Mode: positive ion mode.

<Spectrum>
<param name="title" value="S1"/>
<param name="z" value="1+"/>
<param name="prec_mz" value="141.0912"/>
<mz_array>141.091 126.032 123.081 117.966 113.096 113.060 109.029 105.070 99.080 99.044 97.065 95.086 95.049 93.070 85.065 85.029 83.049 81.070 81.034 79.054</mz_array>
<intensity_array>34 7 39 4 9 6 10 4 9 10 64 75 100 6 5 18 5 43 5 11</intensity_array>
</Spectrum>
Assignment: Composition C8H13O2+; not identified further. Retention time: 1.5 min.
Peak assignments: 141.091 = precursor | 123.081 = C8H11O+ (H2O lost) | 113.096 = C7H13O+ (CO lost) | 113.060 = C6H9O2+ (C2H4 lost) | 105.070 = C8H9+ (2 H2O lost) | 99.080 = C6H11O+ (C2H2O lost) | 99.044 = C5H7O2+ (C3H6 lost) | 97.065 = C6H9O+ (C2H4O lost) | 95.086 = C7H11+ (CH2O2 lost) | 95.049 = C6H7O+ (C2H6O lost) | 93.070 = C7H9+ (CH4O2 lost) | 85.065 = C5H9O+ (C3H4O lost) | 85.029 = C4H5O2+ (C4H8 lost) | 83.049 = C5H7O+ (C3H6O lost) | 81.070 = C6H9+ (C2H4O2 lost) | 81.034 = C5H5O+ (C3H8O lost) | 79.054 = C6H7+ (C2H6O2 lost)
Structure candidates, most likely first: 0.11 3-(oxan-2-yl)propanoic acid, O=C(O)CCC1CCCCO1 as [M+H-H2O]+ | 0.10 Dimedone, CC1(C)CC(=O)CC(=O)C1 as [M+H]+ | 0.06 5-(1-hydroxy-2-methylpropyl)oxolan-2-one, CC(C)C(O)C1CCC(=O)O1 as [M+H-H2O]+ | 0.73 other

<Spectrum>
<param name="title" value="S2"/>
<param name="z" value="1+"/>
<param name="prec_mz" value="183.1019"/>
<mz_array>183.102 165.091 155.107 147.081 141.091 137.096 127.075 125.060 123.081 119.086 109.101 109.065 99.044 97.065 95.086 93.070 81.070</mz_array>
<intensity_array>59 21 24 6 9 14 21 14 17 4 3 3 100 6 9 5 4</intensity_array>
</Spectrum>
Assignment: Composition C10H15O3+; not identified further. Retention time: 1.5 min.
Peak assignments: 183.102 = precursor | 165.091 = C10H13O2+ (H2O lost) | 155.107 = C9H15O2+ (CO lost) | 147.081 = C10H11O+ (2 H2O lost) | 141.091 = C8H13O2+ (C2H2O lost) | 137.096 = C9H13O+ (CH2O2 lost) | 127.075 = C7H11O2+ (C3H4O lost) | 125.060 = C7H9O2+ (C3H6O lost) | 123.081 = C8H11O+ (C2H4O2 lost) | 119.086 = C9H11+ (CH2O2 + H2O lost) | 99.044 = C5H7O2+ (C5H8O lost) | 97.065 = C6H9O+ (C4H6O2 lost) | 95.086 = C7H11+ (C3H4O3 lost) | 93.070 = C7H9+ (C3H6O3 lost) | 81.070 = C6H9+

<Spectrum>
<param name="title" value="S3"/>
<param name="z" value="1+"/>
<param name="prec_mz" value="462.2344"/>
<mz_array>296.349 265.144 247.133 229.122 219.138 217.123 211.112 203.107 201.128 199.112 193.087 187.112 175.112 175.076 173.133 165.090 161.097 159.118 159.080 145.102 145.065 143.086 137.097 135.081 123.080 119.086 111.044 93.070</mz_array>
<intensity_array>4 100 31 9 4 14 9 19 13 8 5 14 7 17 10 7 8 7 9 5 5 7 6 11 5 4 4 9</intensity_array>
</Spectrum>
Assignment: C21H36NO10+; most likely C21H32O10 as [M+NH4]+. No structure assigned. Likely class: Prenol lipids. Retention time: 1.5 min.
Peak assignments: 265.144 = C15H21O4+ | 247.133 = C15H19O3+ | 229.122 = C15H17O2+ | 219.138 = C14H19O2+ | 217.123 = C14H17O2+ | 211.112 = C15H15O+ | 203.107 = C13H15O2+ | 201.128 = C14H17O+ | 199.112 = C14H15O+ | 193.087 = C11H13O3+ | 187.112 = C13H15O+ | 175.112 = C12H15O+ | 175.076 = C11H11O2+ | 173.133 = C13H17+ | 165.090 = C10H13O2+ | 161.097 = C11H13O+ | 159.118 = C12H15+ | 159.080 = C11H11O+ | 145.102 = C11H13+ | 145.065 = C10H9O+ | 143.086 = C11H11+ | 137.097 = C9H13O+ | 135.081 = C9H11O+ | 123.080 = C8H11O+ | 119.086 = C9H11+ | 111.044 = C6H7O2+ | 93.070 = C7H9+
Structure candidates for C21H32O10 [M+NH4]+, most likely first: 0.27 dihydrophaseic acid 4-O-glucoside, CC(C=CC1(O)C2(C)COC1(C)CC(OC1OC(CO)C(O)C(O)C1O)C2)=CC(=O)O | 0.05 CC1C2(OC3OC(CO)C(O)C(O)C3O)CC34CC(=O)OC3(CC(O)C4C)C1(C)CO2 | 0.68 other

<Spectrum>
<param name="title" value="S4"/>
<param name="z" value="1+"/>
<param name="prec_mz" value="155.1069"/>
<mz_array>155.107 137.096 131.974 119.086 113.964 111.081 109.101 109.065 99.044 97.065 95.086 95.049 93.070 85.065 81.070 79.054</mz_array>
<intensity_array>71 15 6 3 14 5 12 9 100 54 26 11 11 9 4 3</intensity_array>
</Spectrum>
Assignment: Composition C9H15O2+; not identified further. Retention time: 1.5 min.
Peak assignments: 155.107 = precursor | 137.096 = C9H13O+ (H2O lost) | 111.081 = C7H11O+ (C2H4O lost) | 109.101 = C8H13+ (CH2O2 lost) | 109.065 = C7H9O+ (C2H6O lost) | 99.044 = C5H7O2+ (C4H8 lost) | 97.065 = C6H9O+ (C3H6O lost) | 95.086 = C7H11+ (C2H4O2 lost) | 95.049 = C6H7O+ (C3H8O lost) | 93.070 = C7H9+ (C2H6O2 lost) | 85.065 = C5H9O+ (C4H6O lost)

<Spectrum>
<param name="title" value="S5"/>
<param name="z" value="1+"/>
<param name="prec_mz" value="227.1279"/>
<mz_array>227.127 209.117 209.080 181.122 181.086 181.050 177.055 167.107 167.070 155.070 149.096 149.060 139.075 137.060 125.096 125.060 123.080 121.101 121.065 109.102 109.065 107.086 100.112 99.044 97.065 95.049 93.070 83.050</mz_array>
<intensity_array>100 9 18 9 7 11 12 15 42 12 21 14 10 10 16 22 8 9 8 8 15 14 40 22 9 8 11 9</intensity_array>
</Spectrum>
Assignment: Composition C12H19O4+; not identified further. Retention time: 1.5 min.
Peak assignments: 227.127 = precursor | 209.117 = C12H17O3+ (H2O lost) | 181.122 = C11H17O2+ (CH2O2 lost) | 181.086 = C10H13O3+ (C2H6O lost) | 167.107 = C10H15O2+ (C2H4O2 lost) | 167.070 = C9H11O3+ (C3H8O lost) | 155.070 = C8H11O3+ (C4H8O lost) | 149.096 = C10H13O+ (C2H6O3 lost) | 149.060 = C9H9O2+ (C3H10O2 lost) | 139.075 = C8H11O2+ (C4H8O2 lost) | 137.060 = C8H9O2+ (C4H10O2 lost) | 125.096 = C8H13O+ | 125.060 = C7H9O2+ | 123.080 = C8H11O+ | 121.101 = C9H13+ | 121.065 = C8H9O+ | 109.102 = C8H13+ | 109.065 = C7H9O+ | 107.086 = C8H11+ | 99.044 = C5H7O2+ | 97.065 = C6H9O+ | 95.049 = C6H7O+ | 93.070 = C7H9+ | 83.050 = C5H7O+

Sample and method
Species named by the depositors: Homo sapiens
Acquired on: Q Exactive
Study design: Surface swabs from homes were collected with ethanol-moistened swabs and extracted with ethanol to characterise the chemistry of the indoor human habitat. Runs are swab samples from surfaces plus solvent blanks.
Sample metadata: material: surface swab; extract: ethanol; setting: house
Study: Homechem LCMS data
